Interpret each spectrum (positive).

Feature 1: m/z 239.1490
big peaks [> 20 %]: 73.0288 [C3H5O2+ loss of C7H18O4], 84.0447, 89.0598 [C4H9O2+ loss of C6H14O4], 133.0863 [C6H13O3+ loss of C4H10O3] | mid-size peaks [5–20 %]: 57.0704 [C4H9+ loss of C6H14O6], 70.0655, 72.0812, 84.9600, 87.0443 [C4H7O2+ loss of C6H16O4], 91.0544 [C7H7+ loss of C3H16O6], 94.0289, 105.0339 [C7H5O+ loss of C3H18O5], 121.1015 [C9H13+ loss of CH10O6], 123.0808 [C8H11O+ loss of C2H12O5], 130.0870, 157.9906, 182.8489, 193.8776, 195.1144, 195.1234 [C8H19O5+ loss of C2H4O], 216.9513, 223.1081, 234.9619 | small peaks [≤ 5 %]: 74.0953
-> Ion C10H23O6+, likely [M+H]+ of C10H22O6; structure open. Observed at 0.1 min.
Chance of each structure for C10H22O6 [M+H]+: 0.44 pentaethylene glycol, OCCOCCOCCOCCOCCO | 0.56 none of these

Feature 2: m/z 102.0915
big peaks [> 20 %]: 56.9653, 57.0704 [C4H9+ loss of CH3NO], 60.0449 [C2H6NO+ loss of C3H6], 84.0446, 84.9599, 85.0285, 102.0915 [C5H12NO+ (precursor)] | mid-size peaks [5–20 %]: 55.0548 [C4H7+ loss of CH5NO], 56.0500 [C3H6N+ loss of C2H6O], 57.0340 [C3H5O+ loss of C2H7N], 58.0656 [C3H8N+ loss of C2H4O], 60.0561, 61.0401, 74.0604 [C3H8NO+ loss of C2H4], 74.0968 [C4H12N+ loss of CO], 79.0181, 84.0810 [C5H10N+ loss of H2O], 88.0233, 97.0077 | small peaks [≤ 5 %]: 56.0582, 58.0737, 59.0497 [C3H7O+ loss of C2H5N], 59.0609, 67.0547 [C5H7+ loss of H2O + NH3], 72.0810 [C4H10N+ loss of CH2O], 74.0239, 78.9972, 85.0649 [C5H9O+ loss of NH3], 86.0237, 86.0350
-> Composition C5H12NO+; not identified further. Observed at 0.1 min.

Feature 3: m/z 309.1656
big peaks [> 20 %]: 84.0809 [C5H10N+], 112.8959, 128.0709 [C6H10NO2+ loss of C6H15NO5], 130.0866 [C6H12NO2+ loss of C6H13NO5], 151.9512, 223.0247, 225.0227, 225.1235 [C11H17N2O3+ loss of CH8O4], 273.1445 [C12H21N2O5+ loss of 2 H2O], 291.1552 [C12H23N2O6+ loss of H2O], 309.1658 [C12H25N2O7+ (precursor)] | mid-size peaks [5–20 %]: 70.0654 [C4H8N+], 81.0337 [C5H5O+], 82.0653 [C5H8N+], 85.0843, 86.0965 [C5H12N+], 96.0444 [C5H6NO+], 97.0285 [C5H5O2+], 110.0602 [C6H8NO+ loss of C6H17NO6], 111.0443 [C6H7O2+ loss of C6H18N2O5], 144.0658 [C6H10NO3+ loss of C6H15NO4], 147.1131 [C6H15N2O2+ loss of C6H10O5], 164.1070 [C10H14NO+ loss of C2H11NO6], 165.9670, 170.0635, 181.9619, 188.0744, 224.9863, 225.9914, 226.0711, 226.1272, 251.1139 [C10H19O7+ loss of C2H6N2], 256.1179 [C12H18NO5+ loss of 2 H2O + NH3], 274.1294 [C12H20NO6+ loss of H2O + NH3], 274.1485, 292.1029
-> Ion C12H25N2O7+, likely [M+H]+ of C12H24N2O7; structure open. Observed at 0.2 min.
Chance of each structure for C12H24N2O7 [M+H]+: 0.27 fructosyl-lysine, NC(CCCCNCC(=O)C(O)C(O)C(O)CO)C(=O)O | 0.04 NCCCCC(NCC(=O)C(O)C(O)C(O)CO)C(=O)O | 0.69 none of these

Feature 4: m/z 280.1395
big peaks [> 20 %]: 118.0864 [C5H12NO2+ loss of C6H10O5], 216.1231 [C10H18NO4+ loss of CH2O2 + H2O], 244.1180 [C11H18NO5+ loss of 2 H2O], 262.1286 [C11H20NO6+ loss of H2O] | mid-size peaks [5–20 %]: 72.0807 [C4H10N+], 81.0337 [C5H5O+ loss of C6H17NO6], 84.0809 [C5H10N+ loss of C6H12O7], 97.0285 [C5H5O2+ loss of C6H17NO5], 127.0393 [C6H7O3+ loss of C5H15NO4], 130.0866 [C6H12NO2+ loss of C5H10O5], 150.0776, 150.0914 [C9H12NO+ loss of C2H10O6], 180.0658 [C9H10NO3+ loss of C2H12O4], 196.0974 [C10H14NO3+ loss of CH8O4], 198.1130 [C10H16NO3+ loss of CH6O4], 217.1266, 226.0710, 234.1336 [C10H20NO5+ loss of CH2O2], 244.0821, 245.1215, 262.0923, 263.1319, 280.1398 [C11H22NO7+ (precursor)] | small peaks [≤ 5 %]: 85.0285 [C4H5O2+ loss of C7H17NO5], 102.0914 [C5H12NO+ loss of C6H10O6], 246.0794
-> Ion C11H22NO7+, likely [M+H]+ of C11H21NO7; structure open. Class: Carboxylic acids and derivatives. Observed at 0.3 min.
Chance of each structure for C11H21NO7 [M+H]+: 0.16 N-(1-Deoxy-1-fructosyl)valine, CC(C)C(NCC1(O)OC(CO)C(O)C1O)C(=O)O | 0.08 CC(C)C(NCC(=O)C(O)C(O)C(O)CO)C(=O)O | 0.07 N-(1-deoxy-fructopyranos-1-yl)-valine betaine, CC(C)C(NCC1(O)OCC(O)C(O)C1O)C(=O)O | 0.69 none of these

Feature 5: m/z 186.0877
big peaks [> 20 %]: 70.0655 [C4H8N+ loss of C3H4N2O3], 115.0504 [C4H7N2O2+ loss of C3H5NO], 116.0708 [C5H10NO2+ loss of C2H2N2O], 144.0771 [C5H10N3O2+ loss of C2H2O], 186.0878 [C7H12N3O3+ (precursor)] | mid-size peaks [5–20 %]: 72.0811 [C4H10N+ loss of C3H2N2O3], 84.0445 [C4H6NO+ loss of C3H6N2O2], 84.0809 [C5H10N+ loss of C2H2N2O3], 86.0965 [C5H12N+ loss of C2N2O3], 87.0554 [C3H7N2O+ loss of C4H5NO2], 99.0554 [C4H7N2O+ loss of C3H5NO2], 114.0664 [C4H8N3O+ loss of C3H4O2], 126.0553 [C6H8NO2+ loss of CH4N2O], 128.0709 [C6H10NO2+ loss of CH2N2O], 138.0554, 140.0822 [C6H10N3O+ loss of CH2O2], 140.1074, 142.0866, 144.0658 [C6H10NO3+ loss of CH2N2], 158.0925 [C6H12N3O2+ loss of CO], 165.0069, 167.1181, 170.0562 [C6H8N3O3+ loss of CH4] | small peaks [≤ 5 %]: 100.0758 [C5H10NO+ loss of C2H2N2O2], 137.0122, 139.0870, 168.0769 [C7H10N3O2+ loss of H2O]
-> Ion formula probably C7H12N3O3+. Observed at 0.3 min.
Chance of each structure for C7H11N3O3 [M+H]+: 0.11 N=C(N)C(=O)N1CCCC1C(=O)O (in silico) | 0.89 none of these

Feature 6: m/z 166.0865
big peaks [> 20 %]: 95.0492 [C6H7O+ loss of C3H5NO], 119.0494 [C8H7O+ loss of CH5NO], 123.0443 [C7H7O2+ loss of C2H5N], 124.0476, 166.0864 [C9H12NO2+ (precursor)] | mid-size peaks [5–20 %]: 74.0239 [C2H4NO2+ loss of C7H8], 120.0527, 147.0443, 148.0477, 150.0551 [C8H8NO2+ loss of CH4] | small peaks [≤ 5 %]: 91.0543 [C7H7+ loss of C2H5NO2], 96.0444 [C5H6NO+ loss of C4H6O], 96.0525, 120.0810 [C8H10N+ loss of CH2O2], 140.0570
-> Composition C9H12NO2+; not identified further. Observed at 0.3 min.

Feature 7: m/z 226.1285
big peaks [> 20 %]: 85.0285 [C4H5O2+ loss of C4H15NO4], 91.0390 [C3H7O3+ loss of C5H13NO3], 97.0285 [C5H5O2+ loss of C3H15NO4], 126.0552, 127.0392 [C6H7O3+ loss of C2H13NO3], 145.0498 [C6H9O4+ loss of C2H11NO2], 163.0601 [C6H11O5+ loss of C2H9NO] | mid-size peaks [5–20 %]: 55.0547 [C4H7+ loss of C4H13NO6], 61.0288 [C2H5O2+ loss of C6H15NO4], 69.0338 [C4H5O+ loss of C4H15NO5], 73.0287 [C3H5O2+ loss of C5H15NO4], 85.0649 [C5H9O+ loss of C3H11NO5], 96.0444, 99.0441 [C5H7O2+ loss of C3H13NO4], 101.0598 [C5H9O2+ loss of C3H11NO4], 108.0445, 110.0714, 111.0442 [C6H7O2+ loss of C2H13NO4], 112.0507, 116.0708, 156.0768, 180.1021, 208.0972, 209.1288 | small peaks [≤ 5 %]: 70.0654, 84.0445, 84.0809, 86.0319, 109.0286 [C6H5O2+ loss of C2H15NO4], 146.0531
-> Composition C8H20NO6+; not identified further. Class: Organooxygen compounds. Observed at 0.3 min.

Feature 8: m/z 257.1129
big peaks [> 20 %]: 257.1132 [C11H17N2O5+ (precursor)] | mid-size peaks [5–20 %]: 70.0655 [C4H8N+ loss of C7H9NO5], 84.0809 [C5H10N+ loss of C6H7NO5], 112.0508, 123.0555 [C6H7N2O+ loss of C5H10O4], 166.0977, 239.1026 [C11H15N2O4+ loss of H2O] | small peaks [≤ 5 %]: 69.0338 [C4H5O+ loss of C7H12N2O4], 84.0445 [C4H6NO+ loss of C7H11NO4], 86.0965 [C5H12N+ loss of C6H5NO5], 95.0605 [C5H7N2+ loss of C6H10O5], 97.0286 [C5H5O2+ loss of C6H12N2O3], 101.0598 [C5H9O2+ loss of C6H8N2O3], 108.0445 [C6H6NO+ loss of C5H11NO4], 114.0665, 116.0708 [C5H10NO2+ loss of C6H7NO3], 125.0712 [C6H9N2O+ loss of C5H8O4], 126.0553 [C6H8NO2+ loss of C5H9NO3], 126.0917 [C7H12NO+ loss of C4H5NO4], 130.0504 [C5H8NO3+ loss of C6H9NO2], 130.0867 [C6H12NO2+ loss of C5H5NO3], 138.0554 [C7H8NO2+ loss of C4H9NO3], 141.0663 [C6H9N2O2+ loss of C5H8O3], 141.1026 [C7H13N2O+ loss of C4H4O4], 167.1181 [C9H15N2O+ loss of C2H2O4], 187.1082 [C8H15N2O3+ loss of C3H2O2], 193.0978 [C10H13N2O2+ loss of CH2O2 + H2O], 194.1181, 197.0925 [C9H13N2O3+ loss of C2H4O2], 211.1080 [C10H15N2O3+ loss of CH2O2], 213.1238 [C10H17N2O3+ loss of CO2], 238.1077, 239.1390, 240.0874 [C11H14NO5+ loss of NH3], 240.1066, 241.1184
-> Ion formula probably C11H17N2O5+. Observed at 0.3 min.

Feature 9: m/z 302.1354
big peaks [> 20 %]: 70.0655 [C4H8N+], 72.0811 [C4H10N+], 84.0809 [C5H10N+], 86.0966 [C5H12N+], 100.0758 [C5H10NO+], 116.0709 [C5H10NO2+ loss of C7H10N2O4], 129.1026 [C6H13N2O+ loss of C6H7NO5], 133.0612 [C4H9N2O3+ loss of C8H11NO3], 143.1182 [C7H15N2O+ loss of C5H5NO5], 148.0607 [C5H10NO4+ loss of C7H10N2O2], 158.0926 [C6H12N3O2+ loss of C6H8O4], 186.1242 [C8H16N3O2+ loss of C4H4O4], 187.1082 [C8H15N2O3+ loss of C4H5NO3], 256.1293 [C11H18N3O4+ loss of CH2O2], 302.1359 [C12H20N3O6+ (precursor)] | mid-size peaks [5–20 %]: 84.0446 [C4H6NO+], 102.0551 [C4H8NO2+], 127.0869 [C6H11N2O+ loss of C6H9NO5], 128.0710 [C6H10NO2+ loss of C6H10N2O4], 130.0503 [C5H8NO3+ loss of C7H12N2O3], 130.0867 [C6H12NO2+ loss of C6H8N2O4], 132.1023 [C6H14NO2+ loss of C6H6N2O4], 141.0664 [C6H9N2O2+ loss of C6H11NO4], 156.0771 [C6H10N3O2+ loss of C6H10O4], 157.0974 [C7H13N2O2+ loss of C5H7NO4], 169.0609 [C7H9N2O3+ loss of C5H11NO3], 169.0974 [C8H13N2O2+ loss of C4H7NO4], 171.1129 [C8H15N2O2+ loss of C4H5NO4], 173.0927 [C7H13N2O3+ loss of C5H7NO3], 183.1134 [C9H15N2O2+ loss of C3H5NO4], 185.0926 [C8H13N2O3+ loss of C4H7NO3], 204.0323, 205.0824 [C7H13N2O5+ loss of C5H7NO], 215.1027 [C9H15N2O4+ loss of C3H5NO2], 257.1134 [C11H17N2O5+ loss of CH3NO], 285.1443
-> Ion formula probably C12H20N3O6+. Observed at 0.3 min.

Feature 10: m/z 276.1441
big peaks [> 20 %]: 84.0809 [C5H10N+ loss of C7H12O6], 86.0965 [C5H12N+ loss of C7H10O6], 126.0553 [C6H8NO2+ loss of C6H14O4], 132.1023 [C6H14NO2+ loss of C6H8O4], 138.0554 [C7H8NO2+ loss of C5H14O4], 144.0659 [C6H10NO3+ loss of C6H12O3], 230.1389 [C11H20NO4+ loss of CH2O2], 258.1337 [C12H20NO5+ loss of H2O], 276.1443 [C12H22NO6+ (precursor)] | mid-size peaks [5–20 %]: 70.0654 [C4H8N+], 72.0811 [C4H10N+], 84.0445 [C4H6NO+ loss of C8H16O5], 85.0285 [C4H5O2+ loss of C8H17NO4], 88.0394 [C3H6NO2+ loss of C9H16O4], 96.0444 [C5H6NO+ loss of C7H16O5], 97.0285 [C5H5O2+ loss of C7H17NO4], 98.0602 [C5H8NO+ loss of C7H14O5], 127.0393 [C6H7O3+ loss of C6H15NO3], 129.1025, 130.0503 [C5H8NO3+ loss of C7H14O3], 130.0867 [C6H12NO2+ loss of C6H10O4], 139.0587, 143.0580, 144.1022 [C7H14NO2+ loss of C5H8O4], 156.0768, 159.1129, 161.0683, 163.0615, 168.0657, 186.0765 [C8H12NO4+ loss of C4H10O2], 210.1129 [C11H16NO3+ loss of CH6O3], 212.1284 [C11H18NO3+ loss of CH2O2 + H2O], 231.1426, 239.1391, 248.1493 [C11H22NO5+ loss of CO], 259.1378
-> Composition C12H22NO6+; not identified further. Observed at 0.4 min.
Chance of each structure for C12H23NO7 [M+H-H2O]+: 0.24 CC(C)CC(NC(C=O)C(O)C(O)C(O)CO)C(=O)O | 0.06 CC(C)CC(NCC(=O)C(O)C(O)C(O)CO)C(=O)O | 0.70 none of these

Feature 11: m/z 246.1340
big peaks [> 20 %]: 70.0655 [C4H8N+ loss of C7H12O5], 72.0811 [C4H10N+ loss of C7H10O5], 86.0965 [C5H12N+ loss of C6H8O5], 99.0441 [C5H7O2+ loss of C6H13NO3], 182.1180 [C10H16NO2+ loss of CH2O2 + H2O], 183.1133, 200.1287 [C10H18NO3+ loss of CH2O2], 228.1233 [C11H18NO4+ loss of H2O], 246.1338 [C11H20NO5+ (precursor)] | mid-size peaks [5–20 %]: 84.0445 [C4H6NO+ loss of C7H14O4], 84.0809 [C5H10N+ loss of C6H10O5], 87.0316, 102.0551 [C4H8NO2+ loss of C7H12O3], 114.0552 [C5H8NO2+ loss of C6H12O3], 116.0708 [C5H10NO2+ loss of C6H10O3], 118.0865 [C5H12NO2+ loss of C6H8O3], 129.1025, 130.0502 [C5H8NO3+ loss of C6H12O2], 131.0580, 132.1022 [C6H14NO2+ loss of C5H6O3], 148.0607 [C5H10NO4+ loss of C6H10O], 156.0657 [C7H10NO3+ loss of C4H10O2], 158.1176 [C8H16NO2+ loss of C3H4O3], 186.1130 [C9H16NO3+ loss of C2H4O2], 201.1322, 204.1233 [C9H18NO4+ loss of C2H2O], 210.1127 [C11H16NO3+ loss of 2 H2O], 218.1387 [C10H20NO4+ loss of CO], 228.1345, 229.1184 | small peaks [≤ 5 %]: 69.0338 [C4H5O+ loss of C7H15NO4], 128.0708 [C6H10NO2+ loss of C5H10O3], 130.0867 [C6H12NO2+ loss of C5H8O3], 138.0554, 199.1447, 202.1079 [C9H16NO4+ loss of C2H4O]
-> Composition C11H20NO5+; not identified further. Class: Carboxylic acids and derivatives. Observed at 0.4 min.

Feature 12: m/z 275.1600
big peaks [> 20 %]: 84.0809 [C5H10N+ loss of C7H13NO5], 86.0966 [C5H12N+ loss of C7H11NO5], 130.0866 [C6H12NO2+ loss of C6H11NO3], 138.0554 [C7H8NO2+ loss of C5H15NO3], 212.1285 [C11H18NO3+ loss of CH5NO2], 230.1390 [C11H20NO4+ loss of CH3NO], 258.1337 [C12H20NO5+ loss of NH3], 275.1602 [C12H23N2O5+ (precursor)] | mid-size peaks [5–20 %]: 70.0655 [C4H8N+], 72.0811 [C4H10N+], 74.0603 [C3H8NO+], 84.0446 [C4H6NO+ loss of C8H17NO4], 85.0286 [C4H5O2+ loss of C8H18N2O3], 85.0843, 86.0602 [C4H8NO+ loss of C8H15NO4], 88.0394 [C3H6NO2+ loss of C9H17NO3], 97.0285 [C5H5O2+ loss of C7H18N2O3], 112.0759 [C6H10NO+ loss of C6H13NO4], 116.0708 [C5H10NO2+ loss of C7H13NO3], 120.0811 [C8H10N+ loss of C4H13NO5], 125.0713 [C6H9N2O+ loss of C6H14O4], 126.0553 [C6H8NO2+ loss of C6H15NO3], 129.1025 [C6H13N2O+ loss of C6H10O4], 130.0502 [C5H8NO3+ loss of C7H15NO2], 131.0819 [C5H11N2O2+ loss of C7H12O3], 132.1023 [C6H14NO2+ loss of C6H9NO3], 140.0710 [C7H10NO2+ loss of C5H13NO3], 143.1182 [C7H15N2O+ loss of C5H8O4], 144.0658 [C6H10NO3+ loss of C6H13NO2], 156.0768, 159.0765 [C6H11N2O3+ loss of C6H12O2], 170.0625, 173.1289 [C8H17N2O2+ loss of C4H6O3], 210.1131 [C11H16NO3+ loss of CH7NO2], 212.0724, 239.1391 [C12H19N2O3+ loss of 2 H2O]
-> Ion C12H23N2O5+, likely [M+H]+ of C12H22N2O5; structure open. Class: Carboxylic acids and derivatives. Observed at 0.4 min.

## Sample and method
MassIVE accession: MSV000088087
